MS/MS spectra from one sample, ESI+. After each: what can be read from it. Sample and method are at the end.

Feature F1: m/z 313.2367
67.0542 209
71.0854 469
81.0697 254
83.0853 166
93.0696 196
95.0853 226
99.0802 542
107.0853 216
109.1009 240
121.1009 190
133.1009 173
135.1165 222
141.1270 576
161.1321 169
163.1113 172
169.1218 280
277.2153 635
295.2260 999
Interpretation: Composition C18H33O4+; not identified further. Eluted at 5.0 min.
Annotated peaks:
67.0542 C5H7+
71.0854 C5H11+
81.0697 C6H9+
83.0853 C6H11+
93.0696 C7H9+
95.0853 C7H11+
99.0802 C6H11O+
107.0853 C8H11+
109.1009 C8H13+
135.1165 C10H15+
141.1270 C9H17O+
161.1321 C12H17+
163.1113 C11H15O+
169.1218 C10H17O2+
277.2153 C18H29O2+ loss of 2 H2O
295.2260 C18H31O3+ loss of H2O

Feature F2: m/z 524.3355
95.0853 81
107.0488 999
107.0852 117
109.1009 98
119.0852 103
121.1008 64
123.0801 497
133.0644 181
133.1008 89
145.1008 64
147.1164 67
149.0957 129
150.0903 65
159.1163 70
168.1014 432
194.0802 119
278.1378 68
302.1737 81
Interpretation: Composition C32H46NO5+; not identified further. Eluted at 5.2 min.
Annotated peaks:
95.0853 C7H11+
107.0488 C7H7O+
107.0852 C8H11+
109.1009 C8H13+
119.0852 C9H11+
123.0801 C8H11O+
133.0644 C9H9O+
145.1008 C11H13+
149.0957 C10H13O+
150.0903 C9H12NO+
159.1163 C12H15+
168.1014 C9H14NO2+
194.0802 C10H12NO3+
278.1378 C15H20NO4+
302.1737 C18H24NO3+

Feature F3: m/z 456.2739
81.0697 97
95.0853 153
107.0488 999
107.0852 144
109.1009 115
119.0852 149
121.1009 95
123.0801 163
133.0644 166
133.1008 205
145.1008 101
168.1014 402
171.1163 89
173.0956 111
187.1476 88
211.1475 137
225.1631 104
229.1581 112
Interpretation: Composition C27H38NO5+; not identified further. Eluted at 5.3 min.
Annotated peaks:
81.0697 C6H9+
95.0853 C7H11+
107.0488 C7H7O+
107.0852 C8H11+
109.1009 C8H13+
119.0852 C9H11+
123.0801 C8H11O+
133.0644 C9H9O+
145.1008 C11H13+
168.1014 C9H14NO2+
171.1163 C13H15+
173.0956 C12H13O+
187.1476 C14H19+
211.1475 C16H19+
225.1631 C17H21+
229.1581 C16H21O+

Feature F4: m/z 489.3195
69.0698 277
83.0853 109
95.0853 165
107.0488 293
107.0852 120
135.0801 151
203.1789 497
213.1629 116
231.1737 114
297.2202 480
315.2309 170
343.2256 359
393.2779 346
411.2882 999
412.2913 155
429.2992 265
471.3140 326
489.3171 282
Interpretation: Composition C29H45O6+; not identified further. Eluted at 5.3 min.
Annotated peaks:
69.0698 C5H9+
83.0853 C6H11+
95.0853 C7H11+
107.0488 C7H7O+
107.0852 C8H11+
135.0801 C9H11O+
203.1789 C15H23+
213.1629 C16H21+
231.1737 C16H23O+
297.2202 C21H29O+
315.2309 C21H31O2+
343.2256 C22H31O3+
393.2779 C27H37O2+ loss of C2H8O4
411.2882 C27H39O3+ loss of C2H6O3
429.2992 C27H41O4+ loss of C2H4O2
489.3171 precursor

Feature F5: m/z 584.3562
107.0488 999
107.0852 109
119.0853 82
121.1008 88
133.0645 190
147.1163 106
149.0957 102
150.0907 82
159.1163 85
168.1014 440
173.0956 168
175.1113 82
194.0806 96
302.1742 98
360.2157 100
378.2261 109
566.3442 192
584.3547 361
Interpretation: The ion is best explained as C34H50NO7+. Eluted at 5.3 min.
Annotated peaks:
107.0488 C7H7O+
107.0852 C8H11+
119.0853 C9H11+
133.0645 C9H9O+
149.0957 C10H13O+
150.0907 C9H12NO+
159.1163 C12H15+
168.1014 C9H14NO2+
173.0956 C12H13O+
175.1113 C12H15O+
194.0806 C10H12NO3+
302.1742 C18H24NO3+
360.2157 C21H30NO4+
378.2261 C21H32NO5+
566.3442 C34H48NO6+ loss of H2O
584.3547 precursor

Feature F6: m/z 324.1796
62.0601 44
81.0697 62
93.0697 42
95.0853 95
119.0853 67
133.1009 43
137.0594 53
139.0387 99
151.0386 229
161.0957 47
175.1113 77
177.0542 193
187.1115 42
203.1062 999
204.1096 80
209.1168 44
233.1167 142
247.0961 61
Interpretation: Composition C17H26NO5+; not identified further. Eluted at 4.9 min.
Annotated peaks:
62.0601 C2H8NO+
81.0697 C6H9+
93.0697 C7H9+
95.0853 C7H11+
119.0853 C9H11+
137.0594 C8H9O2+
139.0387 C7H7O3+
151.0386 C8H7O3+
161.0957 C11H13O+
175.1113 C12H15O+
177.0542 C10H9O3+
187.1115 C13H15O+
203.1062 C13H15O2+
209.1168 C12H17O3+
233.1167 C14H17O3+ loss of C3H9NO2
247.0961 C14H15O4+ loss of C3H11NO

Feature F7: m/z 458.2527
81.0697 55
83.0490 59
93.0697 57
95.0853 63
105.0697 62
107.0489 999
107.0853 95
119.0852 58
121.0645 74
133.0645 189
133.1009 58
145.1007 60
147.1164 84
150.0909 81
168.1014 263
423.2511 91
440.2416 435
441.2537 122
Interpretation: Best ion formula, uncertain: C26H36NO6+. Eluted at 4.8 min.
Annotated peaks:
81.0697 C6H9+
83.0490 C5H7O+
93.0697 C7H9+
95.0853 C7H11+
105.0697 C8H9+
107.0489 C7H7O+
107.0853 C8H11+
119.0852 C9H11+
121.0645 C8H9O+
133.0645 C9H9O+
145.1007 C11H13+
150.0909 C9H12NO+
168.1014 C9H14NO2+
440.2416 C26H34NO5+ loss of H2O

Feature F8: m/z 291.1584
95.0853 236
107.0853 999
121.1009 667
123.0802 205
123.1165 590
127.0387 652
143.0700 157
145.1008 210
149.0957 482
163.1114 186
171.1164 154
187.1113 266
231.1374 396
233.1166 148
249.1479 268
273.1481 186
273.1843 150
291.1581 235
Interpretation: Composition C17H23O4+; not identified further. Eluted at 4.8 min.
Annotated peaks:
95.0853 C7H11+
107.0853 C8H11+
123.0802 C8H11O+
123.1165 C9H15+
127.0387 C6H7O3+
143.0700 C7H11O3+
145.1008 C11H13+
149.0957 C10H13O+
163.1114 C11H15O+
171.1164 C13H15+
187.1113 C13H15O+
231.1374 C15H19O2+ loss of C2H4O2
233.1166 C14H17O3+ loss of C3H6O
249.1479 C15H21O3+ loss of C2H2O
273.1481 C17H21O3+ loss of H2O
291.1581 precursor

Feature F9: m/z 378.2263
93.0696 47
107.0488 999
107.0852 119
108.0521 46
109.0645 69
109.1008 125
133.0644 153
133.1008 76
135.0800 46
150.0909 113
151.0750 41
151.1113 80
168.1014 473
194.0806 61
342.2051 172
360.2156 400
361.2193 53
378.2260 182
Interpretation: Composition C21H32NO5+; not identified further. Class: Benzene and substituted derivatives. Eluted at 5.2 min.
Annotated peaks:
93.0696 C7H9+
107.0488 C7H7O+
107.0852 C8H11+
109.0645 C7H9O+
109.1008 C8H13+
133.0644 C9H9O+
135.0800 C9H11O+
150.0909 C9H12NO+
151.0750 C9H11O2+
151.1113 C10H15O+
168.1014 C9H14NO2+
194.0806 C10H12NO3+
342.2051 C21H28NO3+ loss of 2 H2O
360.2156 C21H30NO4+ loss of H2O
378.2260 precursor

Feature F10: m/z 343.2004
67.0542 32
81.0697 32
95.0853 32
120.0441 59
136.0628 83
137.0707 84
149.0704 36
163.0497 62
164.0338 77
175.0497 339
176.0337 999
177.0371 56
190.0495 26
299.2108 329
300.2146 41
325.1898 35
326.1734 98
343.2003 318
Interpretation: Likely formula C20H26N2O3 ([M+H]+, ion C20H27N2O3+). Eluted at 5.3 min.
Annotated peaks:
120.0441 C7H6NO+
137.0707 C7H9N2O+
163.0497 C8H7N2O2+
164.0338 C8H6NO3+
175.0497 C9H7N2O2+
176.0337 C9H6NO3+
299.2108 C19H27N2O+ loss of CO2
326.1734 C20H24NO3+ loss of NH3
343.2003 precursor

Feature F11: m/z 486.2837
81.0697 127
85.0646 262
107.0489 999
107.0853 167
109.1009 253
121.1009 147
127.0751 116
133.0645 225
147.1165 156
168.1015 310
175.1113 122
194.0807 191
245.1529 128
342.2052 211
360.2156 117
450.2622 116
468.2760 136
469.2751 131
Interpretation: Composition C28H40NO6+; not identified further. Eluted at 5.0 min.
Annotated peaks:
81.0697 C6H9+
85.0646 C5H9O+
107.0489 C7H7O+
107.0853 C8H11+
109.1009 C8H13+
127.0751 C7H11O2+
133.0645 C9H9O+
168.1015 C9H14NO2+
175.1113 C12H15O+
194.0807 C10H12NO3+
245.1529 C16H21O2+
342.2052 C21H28NO3+
360.2156 C21H30NO4+
450.2622 C28H36NO4+ loss of 2 H2O

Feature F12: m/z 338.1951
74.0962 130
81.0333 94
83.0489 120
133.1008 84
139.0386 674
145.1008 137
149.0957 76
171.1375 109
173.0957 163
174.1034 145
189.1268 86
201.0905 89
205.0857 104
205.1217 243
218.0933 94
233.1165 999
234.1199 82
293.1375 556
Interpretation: Composition C18H28NO5+; not identified further. Eluted at 5.2 min.
Annotated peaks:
81.0333 C5H5O+
83.0489 C5H7O+
139.0386 C7H7O3+
145.1008 C11H13+
149.0957 C10H13O+
171.1375 C10H19O2+
173.0957 C12H13O+
174.1034 C12H14O+•
189.1268 C13H17O+
205.0857 C12H13O3+
205.1217 C13H17O2+
233.1165 C14H17O3+
293.1375 C16H21O5+ loss of C2H7N

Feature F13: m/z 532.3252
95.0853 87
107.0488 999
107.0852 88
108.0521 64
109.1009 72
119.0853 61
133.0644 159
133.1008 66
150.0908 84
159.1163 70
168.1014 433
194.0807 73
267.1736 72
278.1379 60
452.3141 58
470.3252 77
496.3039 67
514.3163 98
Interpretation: Likely formula C30H45NO7 ([M+H]+, ion C30H46NO7+). Eluted at 5.1 min.
Annotated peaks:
95.0853 C7H11+
107.0488 C7H7O+
107.0852 C8H11+
109.1009 C8H13+
119.0853 C9H11+
133.0644 C9H9O+
150.0908 C9H12NO+
159.1163 C12H15+
168.1014 C9H14NO2+
194.0807 C10H12NO3+
267.1736 C19H23O+
278.1379 C15H20NO4+
452.3141 C29H42NO3+ loss of CH4O4
470.3252 C29H44NO4+ loss of CH2O3
496.3039 C30H42NO5+ loss of 2 H2O
514.3163 C30H44NO6+ loss of H2O

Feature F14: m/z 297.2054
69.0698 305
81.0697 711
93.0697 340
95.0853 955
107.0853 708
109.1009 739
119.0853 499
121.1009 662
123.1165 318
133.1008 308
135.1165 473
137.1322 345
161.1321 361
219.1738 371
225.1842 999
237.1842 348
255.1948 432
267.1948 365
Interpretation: Composition C17H29O4+; not identified further. Eluted at 4.9 min.
Annotated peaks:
69.0698 C5H9+
81.0697 C6H9+
93.0697 C7H9+
95.0853 C7H11+
107.0853 C8H11+
109.1009 C8H13+
119.0853 C9H11+
123.1165 C9H15+
135.1165 C10H15+
137.1322 C10H17+
161.1321 C12H17+
219.1738 C15H23O+ loss of C2H6O3
225.1842 C14H25O2+ loss of C3H4O2
237.1842 C15H25O2+ loss of C2H4O2
255.1948 C15H27O3+ loss of C2H2O
267.1948 C16H27O3+ loss of CH2O

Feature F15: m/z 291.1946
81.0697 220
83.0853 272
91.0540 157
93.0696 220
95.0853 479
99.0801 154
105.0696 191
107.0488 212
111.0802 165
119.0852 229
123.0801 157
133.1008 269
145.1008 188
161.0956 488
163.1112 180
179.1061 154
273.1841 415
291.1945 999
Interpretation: Level 3: related to FA 18:4, with +O -H2 (+13.9793 Da). That gives C18H26O3 ([M+H]+). Treat the relationship as a lead only. Eluted at 5.2 min.
Annotated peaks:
81.0697 C6H9+
83.0853 C6H11+
91.0540 C7H7+
93.0696 C7H9+
95.0853 C7H11+
99.0801 C6H11O+
105.0696 C8H9+
107.0488 C7H7O+
111.0802 C7H11O+
119.0852 C9H11+
123.0801 C8H11O+
145.1008 C11H13+
161.0956 C11H13O+
163.1112 C11H15O+
179.1061 C11H15O2+
273.1841 C18H25O2+ loss of H2O
291.1945 precursor

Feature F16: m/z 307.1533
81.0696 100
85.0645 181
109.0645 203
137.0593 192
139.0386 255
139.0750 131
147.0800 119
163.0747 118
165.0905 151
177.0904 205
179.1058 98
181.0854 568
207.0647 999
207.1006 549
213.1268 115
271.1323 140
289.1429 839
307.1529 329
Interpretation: Composition C17H23O5+; not identified further. Eluted at 5.0 min.
Annotated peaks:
81.0696 C6H9+
85.0645 C5H9O+
109.0645 C7H9O+
137.0593 C8H9O2+
139.0386 C7H7O3+
139.0750 C8H11O2+
147.0800 C10H11O+
163.0747 C10H11O2+
165.0905 C10H13O2+
177.0904 C11H13O2+
179.1058 C11H15O2+
181.0854 C10H13O3+
207.0647 C11H11O4+
207.1006 C12H15O3+
213.1268 C15H17O+ loss of C2H6O4
271.1323 C17H19O3+ loss of 2 H2O
289.1429 C17H21O4+ loss of H2O
307.1529 precursor

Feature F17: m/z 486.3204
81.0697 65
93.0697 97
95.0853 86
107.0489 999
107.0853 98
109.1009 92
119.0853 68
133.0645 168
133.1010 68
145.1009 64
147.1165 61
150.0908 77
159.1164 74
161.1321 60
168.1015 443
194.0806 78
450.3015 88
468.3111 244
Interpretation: Composition C29H44NO5+; not identified further. Eluted at 5.0 min.
Annotated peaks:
81.0697 C6H9+
93.0697 C7H9+
95.0853 C7H11+
107.0489 C7H7O+
107.0853 C8H11+
109.1009 C8H13+
119.0853 C9H11+
133.0645 C9H9O+
145.1009 C11H13+
150.0908 C9H12NO+
159.1164 C12H15+
161.1321 C12H17+
168.1015 C9H14NO2+
194.0806 C10H12NO3+
468.3111 C29H42NO4+ loss of H2O

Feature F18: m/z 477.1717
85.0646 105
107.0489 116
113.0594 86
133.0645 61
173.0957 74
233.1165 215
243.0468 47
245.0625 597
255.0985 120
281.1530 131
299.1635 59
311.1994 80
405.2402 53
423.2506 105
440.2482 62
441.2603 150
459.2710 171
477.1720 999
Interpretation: Likely formula C22H30O10 ([M+Na]+, ion C22H30NaO10+). Eluted at 4.9 min.
Annotated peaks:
85.0646 C5H9O+
107.0489 C7H7O+
113.0594 C6H9O2+
133.0645 C9H9O+
173.0957 C12H13O+
233.1165 C14H17O3+
243.0468 C8H12NaO7+
245.0625 C8H14NaO7+
255.0985 C14H16NaO3+
281.1530 C19H21O2+
299.1635 C19H23O3+
477.1720 precursor

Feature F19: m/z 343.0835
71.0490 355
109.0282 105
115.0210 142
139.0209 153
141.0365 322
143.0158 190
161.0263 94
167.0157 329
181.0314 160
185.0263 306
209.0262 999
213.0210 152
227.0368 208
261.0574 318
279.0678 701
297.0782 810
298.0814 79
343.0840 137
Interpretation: Likely formula C15H18O7S ([M+H]+, ion C15H19O7S+). Eluted at 5.1 min.
Annotated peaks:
71.0490 C4H7O+
109.0282 C6H5O2+
115.0210 C5H7OS+
139.0209 C7H7OS+
141.0365 C7H9OS+
143.0158 C6H7O2S+
161.0263 C6H9O3S+
167.0157 C8H7O2S+
181.0314 C9H9O2S+
185.0263 C8H9O3S+
209.0262 C10H9O3S+
213.0210 C9H9O4S+
227.0368 C10H11O4S+
261.0574 C14H13O3S+ loss of CH6O4
279.0678 C14H15O4S+ loss of CH2O2 + H2O
297.0782 C14H17O5S+ loss of CH2O2
343.0840 precursor

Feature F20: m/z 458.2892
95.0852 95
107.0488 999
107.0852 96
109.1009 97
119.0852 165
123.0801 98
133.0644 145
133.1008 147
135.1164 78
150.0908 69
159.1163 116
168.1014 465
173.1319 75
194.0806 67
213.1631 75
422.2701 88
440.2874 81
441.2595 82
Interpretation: Composition C27H40NO5+; not identified further. Eluted at 5.2 min.
Annotated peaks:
95.0852 C7H11+
107.0488 C7H7O+
107.0852 C8H11+
109.1009 C8H13+
119.0852 C9H11+
123.0801 C8H11O+
133.0644 C9H9O+
135.1164 C10H15+
150.0908 C9H12NO+
159.1163 C12H15+
168.1014 C9H14NO2+
173.1319 C13H17+
194.0806 C10H12NO3+
213.1631 C16H21+

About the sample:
Sample origin: Alternaria
Instrument: Q Exactive
Sample: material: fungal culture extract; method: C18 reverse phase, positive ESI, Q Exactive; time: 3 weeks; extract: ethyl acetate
Dataset: Chemical and Genetic Fungal Diversity
Keywords: LCMS, ALTERNARIA
